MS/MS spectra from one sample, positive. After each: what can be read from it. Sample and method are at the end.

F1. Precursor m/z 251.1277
69.0339 (78, C4H5O+), 109.0650 (57, C7H9O+), 121.0286 (93, C7H5O2+), 149.0599 (999, C9H9O2+), 150.0634 (43), 177.0913 (30), 205.1225 (935, C13H17O2+ (CH2O2 lost)), 205.1590 (36), 206.1258 (48), 233.1174 (890, C14H17O3+ (H2O lost)), 233.1551 (37), 234.1206 (64), 251.1265 (34, C14H19O4+ precursor)
Result: Ion C14H19O4+, likely [M+H]+ of C14H18O4; structure open. Likely class: Organooxygen compounds. Estimated probability 0.99. Retention 3.2 min.
Possible structures for C14H18O4 [M+H]+ (probability): 5-(4-ethoxyphenyl)-3-methyl-5-oxopentanoic acid, CCOc1ccc(C(=O)CC(C)CC(=O)O)cc1 0.22; 6-(4-ethoxyphenyl)-6-oxohexanoic acid, CCOc1ccc(C(=O)CCCCC(=O)O)cc1 0.17; none of these 0.61

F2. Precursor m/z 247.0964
124.0870 (453), 170.0730 (36), 186.0678 (52), 201.0911 (785, C13H13O2+ (CH2O2 lost)), 202.0944 (50), 214.0619 (62), 229.0862 (642, C14H13O3+ (H2O lost)), 230.0895 (52), 247.0968 (999, C14H15O4+ precursor)
Result: Ion C14H15O4+, likely [M+H]+ of C14H14O4; structure open. Estimated probability 0.93. Retention 3.3 min.

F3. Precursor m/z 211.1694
55.0548 (321, C4H7+), 67.0546 (418, C5H7+), 69.0702 (290, C5H9+), 71.0495 (152, C4H7O+), 79.0545 (117, C6H7+), 81.0335 (201, C5H5O+), 81.0701 (497, C6H9+), 83.0494 (99, C5H7O+), 83.0857 (406, C6H11+), 91.0544 (129, C7H7+), 93.0700 (218, C7H9+), 95.0493 (133, C6H7O+), 95.0856 (999, C7H11+), 97.0649 (181, C6H9O+), 97.1012 (235, C7H13+), 105.0700 (164, C8H9+), 107.0856 (156, C8H11+), 109.1012 (519, C8H13+), 111.0806 (144, C7H11O+), 119.0855 (334), 133.1011 (333, C10H13+ (C3H10O2 lost)), 135.1170 (99, C10H15+ (C3H8O2 lost)), 137.0964 (113, C9H13O+ (C4H10O lost)), 147.1167 (162, C11H15+ (C2H8O2 lost)), 149.1327 (107, C11H17+ (C2H6O2 lost)), 175.1483 (440, C13H19+ (2 H2O lost)), 193.1224 (127), 193.1591 (185, C13H21O+ (H2O lost))
Result: The ion is C13H23O2+. Estimated probability 1.00. Retention 3.3 min.

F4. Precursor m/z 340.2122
55.0547 (267, C4H7+), 57.0341 (150, C3H5O+), 67.0546 (640, C5H7+), 69.0702 (280, C5H9+), 79.0545 (321, C6H7+), 81.0701 (293, C6H9+), 83.0493 (104, C5H7O+), 83.0856 (394, C6H11+), 85.0650 (120, C5H9O+), 91.0543 (325, C7H7+), 93.0700 (684, C7H9+), 95.0492 (124, C6H7O+), 95.0856 (400, C7H11+), 97.0648 (106, C6H9O+), 105.0699 (118, C8H9+), 107.0492 (148, C7H7O+), 107.0856 (300, C8H11+), 109.0649 (115, C7H9O+), 109.1013 (999, C8H13+), 111.0804 (576, C7H11O+), 113.0599 (92, C6H9O2+), 117.0699 (86, C9H9+), 119.0858 (336, C9H11+), 123.0806 (89, C8H11O+), 131.0856 (96, C10H11+), 133.0649 (127, C9H9O+), 137.0963 (353, C9H13O+), 147.0806 (112, C10H11O+)
Result: Ion C18H30NO5+, likely [M+NH4]+ of C18H26O5; structure open. Estimated probability 0.87. Retention 3.2 min.

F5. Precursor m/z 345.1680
67.0546 (21, C5H7+), 69.0702 (23, C5H9+), 81.0699 (19, C6H9+), 89.0598 (62), 95.0491 (18, C6H7O+), 95.0856 (70, C7H11+), 97.0647 (44, C6H9O+), 107.0854 (49, C8H11+), 119.0853 (21, C9H11+), 123.0806 (58, C8H11O+), 149.0965 (18, C10H13O+), 151.0763 (19, C9H11O2+), 159.0795 (17, C11H11O+), 175.0757 (17, C11H11O2+), 177.0524 (21), 177.0906 (51, C11H13O2+), 187.0749 (19, C12H11O2+), 211.1121 (21, C15H15O+), 213.1291 (16), 243.1381 (19, C16H19O2+), 267.1375 (24, C18H19O2+ (C2H6O3 lost)), 281.1539 (150, C19H21O2+ (CH2O2 + H2O lost)), 299.1627 (92, C19H23O3+ (CH2O2 lost)), 309.1488 (46, C20H21O3+ (2 H2O lost)), 317.1748 (52, C19H25O4+ (CO lost)), 327.1591 (230, C20H23O4+ (H2O lost)), 327.1948 (34), 345.1685 (999, C20H25O5+ precursor)
Result: The ion is C20H25O5+. Estimated probability 0.98. Retention 3.2 min.

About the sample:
Source given for the study: environmental samples
Acquired on: Q Exactive
Preparation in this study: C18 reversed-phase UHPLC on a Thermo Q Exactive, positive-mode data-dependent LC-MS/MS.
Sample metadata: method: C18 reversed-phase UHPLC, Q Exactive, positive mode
Project: EMP 500 Metabolomics
